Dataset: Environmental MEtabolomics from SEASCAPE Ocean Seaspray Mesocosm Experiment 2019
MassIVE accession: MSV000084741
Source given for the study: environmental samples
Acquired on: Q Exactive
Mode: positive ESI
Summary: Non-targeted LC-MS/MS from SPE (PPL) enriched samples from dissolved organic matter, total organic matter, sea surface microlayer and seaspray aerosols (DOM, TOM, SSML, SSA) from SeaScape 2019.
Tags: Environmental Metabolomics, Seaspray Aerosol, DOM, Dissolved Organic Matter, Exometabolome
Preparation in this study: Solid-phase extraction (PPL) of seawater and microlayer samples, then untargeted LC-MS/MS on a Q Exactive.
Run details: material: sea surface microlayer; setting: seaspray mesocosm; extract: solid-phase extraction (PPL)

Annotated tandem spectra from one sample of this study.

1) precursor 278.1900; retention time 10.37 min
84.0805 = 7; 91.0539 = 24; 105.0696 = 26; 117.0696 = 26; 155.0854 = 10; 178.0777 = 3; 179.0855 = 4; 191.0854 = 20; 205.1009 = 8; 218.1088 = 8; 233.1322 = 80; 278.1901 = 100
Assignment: [M+H]+ of Amitriptyline (C20H23N); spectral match. CN(C)CCC=C1c2ccccc2CCc2ccccc21. Compound class: Benzenoids / Dibenzocycloheptenes.
Fragment ions: 278.1901 C20H24N+ (precursor) | 233.1322 C18H17+ | 218.1088 C17H14+• | 205.1009 C16H13+ from *C=C1c2ccccc2CCc2ccccc21 | 191.0854 C15H11+ | 179.0855 C14H11+ | 155.0854 C12H11+ | 117.0696 C9H9+ | 105.0696 C8H9+ | 91.0539 C7H7+ benzyl/tropylium | 84.0805 C5H10N+

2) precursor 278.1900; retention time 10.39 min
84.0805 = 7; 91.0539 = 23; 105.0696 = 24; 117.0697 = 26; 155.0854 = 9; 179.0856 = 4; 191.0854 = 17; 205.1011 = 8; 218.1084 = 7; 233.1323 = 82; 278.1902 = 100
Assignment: C20H23N, seen as [M+H]+. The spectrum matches Amitriptyline, CN(C)CCC=C1c2ccccc2CCc2ccccc21 (MSI level 2). Belongs to Benzenoids > Dibenzocycloheptenes.
Fragment ions: 278.1902 C20H24N+ (precursor) | 233.1323 C18H17+ | 205.1011 C16H13+ from *C=C1c2ccccc2CCc2ccccc21 | 191.0854 C15H11+ | 179.0856 C14H11+ | 155.0854 C12H11+ | 117.0697 C9H9+ | 105.0696 C8H9+ | 91.0539 C7H7+ benzyl/tropylium | 84.0805 C5H10N+

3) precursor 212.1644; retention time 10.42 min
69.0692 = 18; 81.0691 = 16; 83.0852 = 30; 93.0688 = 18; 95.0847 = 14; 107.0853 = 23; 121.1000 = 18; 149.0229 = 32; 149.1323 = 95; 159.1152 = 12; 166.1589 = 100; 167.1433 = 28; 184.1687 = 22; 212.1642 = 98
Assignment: Ion formula C12H22NO2+; adduct and structure open. Estimated probability 1.00.
Fragment ions: 212.1642 C12H22NO2+ (precursor) | 184.1687 C11H22NO+ | 167.1433 C11H19O+ | 166.1589 C11H20N+ | 149.1323 C11H17+ | 121.1000 C9H13+ | 107.0853 C8H11+ | 95.0847 C7H11+ | 93.0688 C7H9+ | 83.0852 C6H11+ | 81.0691 C6H9+ | 69.0692 C5H9+
Structure candidates, most likely first: azacyclotridecane-2,13-dione, O=C1CCCCCCCCCCC(=O)N1 as [M+H]+: 0.16 | 12-amino-12-oxododecanoic acid, NC(=O)CCCCCCCCCCC(=O)O as [M+H-H2O]+ (in silico): 0.09 | something else: 0.75

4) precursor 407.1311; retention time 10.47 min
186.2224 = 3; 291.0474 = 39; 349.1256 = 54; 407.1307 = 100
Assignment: Likely formula C18H24O9 ([M+Na]+, ion C18H24NaO9+). Class: Benzene and substituted derivatives. Estimated probability 0.96.
Fragment ions: 407.1307 C18H24NaO9+ (precursor) | 349.1256 C16H22NaO7+ | 291.0474 C12H12NaO7+

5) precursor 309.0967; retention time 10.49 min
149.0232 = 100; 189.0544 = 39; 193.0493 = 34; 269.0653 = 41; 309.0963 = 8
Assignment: Ion formula C15H17O7+; adduct and structure open. Estimated probability 0.99.
Fragment ions: 309.0963 C15H17O7+ (precursor) | 269.0653 C12H13O7+ | 193.0493 C10H9O4+ | 189.0544 C11H9O3+ | 149.0232 C8H5O3+

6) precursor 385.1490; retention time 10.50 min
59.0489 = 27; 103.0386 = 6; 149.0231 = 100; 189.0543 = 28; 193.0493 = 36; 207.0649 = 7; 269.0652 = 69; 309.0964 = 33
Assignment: Likely formula C18H24O9 ([M+H]+, ion C18H25O9+). Estimated probability 0.94.
Fragment ions: 309.0964 C15H17O7+ | 269.0652 C12H13O7+ | 207.0649 C11H11O4+ | 193.0493 C10H9O4+ | 189.0543 C11H9O3+ | 149.0231 C8H5O3+ | 103.0386 C4H7O3+ | 59.0489 C3H7O+

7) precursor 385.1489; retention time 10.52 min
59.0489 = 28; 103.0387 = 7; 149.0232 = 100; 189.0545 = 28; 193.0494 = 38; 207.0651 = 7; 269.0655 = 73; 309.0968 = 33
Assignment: Likely formula C18H24O9 ([M+H]+, ion C18H25O9+). Estimated probability 0.94.
Fragment ions: 309.0968 C15H17O7+ | 269.0655 C12H13O7+ | 207.0651 C11H11O4+ | 193.0494 C10H9O4+ | 189.0545 C11H9O3+ | 149.0232 C8H5O3+ | 103.0387 C4H7O3+ | 59.0489 C3H7O+

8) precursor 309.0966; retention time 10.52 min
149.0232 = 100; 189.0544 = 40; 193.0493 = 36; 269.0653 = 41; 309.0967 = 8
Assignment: Ion formula C15H17O7+; adduct and structure open. Estimated probability 0.99.
Fragment ions: 309.0967 C15H17O7+ (precursor) | 269.0653 C12H13O7+ | 193.0493 C10H9O4+ | 189.0544 C11H9O3+ | 149.0232 C8H5O3+

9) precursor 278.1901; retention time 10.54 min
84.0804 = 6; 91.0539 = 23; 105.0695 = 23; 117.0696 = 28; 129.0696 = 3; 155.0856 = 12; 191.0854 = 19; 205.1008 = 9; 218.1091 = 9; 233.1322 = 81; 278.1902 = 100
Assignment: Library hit: Amitriptyline; C20H23N; [M+H]+; CN(C)CCC=C1c2ccccc2CCc2ccccc21.
Fragment ions: 278.1902 C20H24N+ (precursor) | 233.1322 C18H17+ | 218.1091 C17H14+• | 205.1008 C16H13+ from *C=C1c2ccccc2CCc2ccccc21 | 191.0854 C15H11+ | 155.0856 C12H11+ | 129.0696 C10H9+ | 117.0696 C9H9+ | 105.0695 C8H9+ | 91.0539 C7H7+ benzyl/tropylium | 84.0804 C5H10N+

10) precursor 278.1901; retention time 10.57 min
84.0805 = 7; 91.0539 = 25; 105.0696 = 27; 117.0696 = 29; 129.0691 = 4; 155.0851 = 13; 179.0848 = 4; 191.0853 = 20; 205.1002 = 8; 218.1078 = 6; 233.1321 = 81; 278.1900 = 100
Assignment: Level 2: Amitriptyline | C20H23N | [M+H]+ | CN(C)CCC=C1c2ccccc2CCc2ccccc21 A positional isomer or stereoisomer could give the same spectrum. Belongs to Dibenzocycloheptenes.
Fragment ions: 278.1900 C20H24N+ (precursor) | 233.1321 C18H17+ | 205.1002 C16H13+ from *C=C1c2ccccc2CCc2ccccc21 | 191.0853 C15H11+ | 179.0848 C14H11+ | 155.0851 C12H11+ | 129.0691 C10H9+ | 117.0696 C9H9+ | 105.0696 C8H9+ | 91.0539 C7H7+ benzyl/tropylium | 84.0805 C5H10N+

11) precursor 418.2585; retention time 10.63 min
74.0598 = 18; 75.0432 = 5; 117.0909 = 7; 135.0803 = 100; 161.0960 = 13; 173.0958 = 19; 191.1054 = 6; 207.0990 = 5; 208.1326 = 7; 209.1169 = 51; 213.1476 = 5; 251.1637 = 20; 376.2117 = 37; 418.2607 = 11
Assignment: Likely formula C24H35NO5 ([M+H]+, ion C24H36NO5+). Class: Benzene and substituted derivatives. Estimated probability 0.99.
Fragment ions: 418.2607 C24H36NO5+ (precursor) | 376.2117 C21H30NO5+ | 251.1637 C15H23O3+ | 213.1476 C12H21O3+ | 209.1169 C12H17O3+ | 208.1326 C12H18NO2+ | 191.1054 C12H15O2+ | 173.0958 C12H13O+ | 161.0960 C11H13O+ | 135.0803 C9H11O+ | 117.0909 C6H13O2+ | 75.0432 C3H7O2+ | 74.0598 C3H8NO+
Structure candidates for C24H35NO5 [M+H]+, most likely first: CC(C)OCC(O)COc1ccc(C(C)(C)c2ccc(OCC(O)CN)cc2)cc1 (in silico): 0.14 | something else: 0.86

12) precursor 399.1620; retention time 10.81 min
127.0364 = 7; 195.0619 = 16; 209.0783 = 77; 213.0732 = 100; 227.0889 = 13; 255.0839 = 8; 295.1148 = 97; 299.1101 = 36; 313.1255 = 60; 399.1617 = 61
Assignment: Likely formula C17H28O9 ([M+Na]+, ion C17H28NaO9+). Class: Carboxylic acids and derivatives. Estimated probability 0.99.
Fragment ions: 399.1617 C17H28NaO9+ (precursor) | 313.1255 C13H22NaO7+ | 299.1101 C12H20NaO7+ | 295.1148 C13H20NaO6+ | 255.0839 C10H16NaO6+ | 227.0889 C9H16NaO5+ | 213.0732 C8H14NaO5+ | 209.0783 C9H14NaO4+ | 195.0619 C8H12NaO4+ | 127.0364 C4H8NaO3+
Structure candidates for C17H28O9 [M+Na]+, most likely first: COC(=O)CC(C)OC(=O)CC(C)OC(=O)CC(C)OC(=O)CC(C)O (in silico): 0.20 | something else: 0.80

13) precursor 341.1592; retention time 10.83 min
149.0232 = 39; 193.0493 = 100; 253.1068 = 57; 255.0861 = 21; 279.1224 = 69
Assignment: Likely formula C17H24O7 ([M+H]+, ion C17H25O7+). Estimated probability 0.96.
Fragment ions: 279.1224 C15H19O5+ | 255.0861 C12H15O6+ | 253.1068 C13H17O5+ | 193.0493 C10H9O4+ | 149.0232 C8H5O3+

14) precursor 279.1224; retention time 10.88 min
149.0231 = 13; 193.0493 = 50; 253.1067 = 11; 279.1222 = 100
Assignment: Ion formula C15H19O5+; adduct and structure open. Estimated probability 0.99.
Fragment ions: 279.1222 C15H19O5+ (precursor) | 253.1067 C13H17O5+ | 193.0493 C10H9O4+ | 149.0231 C8H5O3+
Structure candidates for C15H20O6 [M+H-H2O]+, most likely first: CC(C)(CO)COC(=O)c1ccc(C(=O)OCCO)cc1: 0.16 | something else: 0.84

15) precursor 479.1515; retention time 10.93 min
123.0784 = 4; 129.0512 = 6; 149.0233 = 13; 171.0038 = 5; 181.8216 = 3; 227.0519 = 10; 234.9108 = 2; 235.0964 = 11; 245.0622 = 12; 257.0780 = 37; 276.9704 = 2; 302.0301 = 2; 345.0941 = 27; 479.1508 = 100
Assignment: Likely formula C21H28O11 ([M+Na]+, ion C21H28NaO11+). Estimated probability 0.96.
Fragment ions: 479.1508 C21H28NaO11+ (precursor) | 345.0941 C16H18NaO7+ | 257.0780 C13H14NaO4+ | 245.0622 C8H14NaO7+ | 235.0964 C13H15O4+ | 227.0519 C8H12NaO6+ | 149.0233 C8H5O3+ | 129.0512 C4H10NaO3+ | 123.0784 C6H12NaO+

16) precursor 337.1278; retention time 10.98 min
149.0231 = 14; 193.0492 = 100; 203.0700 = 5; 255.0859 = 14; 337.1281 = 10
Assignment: Ion formula probably C17H21O7+. Estimated probability 0.71.
Fragment ions: 337.1281 C17H21O7+ (precursor) | 255.0859 C12H15O6+ | 203.0700 C12H11O3+ | 193.0492 C10H9O4+ | 149.0231 C8H5O3+

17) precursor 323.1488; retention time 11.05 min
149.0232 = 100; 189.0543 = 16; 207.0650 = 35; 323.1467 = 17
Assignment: Ion formula C17H23O6+; adduct and structure open. Class: Benzene and substituted derivatives. Estimated probability 0.92.
Fragment ions: 323.1467 C17H23O6+ (precursor) | 207.0650 C11H11O4+ | 189.0543 C11H9O3+ | 149.0232 C8H5O3+

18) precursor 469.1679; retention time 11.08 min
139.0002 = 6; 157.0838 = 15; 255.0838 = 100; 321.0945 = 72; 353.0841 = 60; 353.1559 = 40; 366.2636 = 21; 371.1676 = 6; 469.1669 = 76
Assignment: Likely formula C20H30O11 ([M+Na]+, ion C20H30NaO11+). Class: Carboxylic acids and derivatives. Estimated probability 0.97.
Fragment ions: 469.1669 C20H30NaO11+ (precursor) | 371.1676 C16H28NaO8+ | 353.1559 C16H26NaO7+ | 353.0841 C14H18NaO9+ | 321.0945 C14H18NaO7+ | 255.0838 C10H16NaO6+ | 157.0838 C6H14NaO3+ | 139.0002 C4H4NaO4+

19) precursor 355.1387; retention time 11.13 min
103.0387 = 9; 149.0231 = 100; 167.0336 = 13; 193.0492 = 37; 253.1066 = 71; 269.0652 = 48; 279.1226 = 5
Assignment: Likely formula C17H22O8 ([M+H]+, ion C17H23O8+). Class: Benzene and substituted derivatives. Estimated probability 0.89.
Fragment ions: 279.1226 C15H19O5+ | 269.0652 C12H13O7+ | 253.1066 C13H17O5+ | 193.0492 C10H9O4+ | 167.0336 C8H7O4+ | 149.0231 C8H5O3+ | 103.0387 C4H7O3+

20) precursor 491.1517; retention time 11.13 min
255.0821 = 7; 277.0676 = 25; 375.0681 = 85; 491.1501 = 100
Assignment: Unassigned.
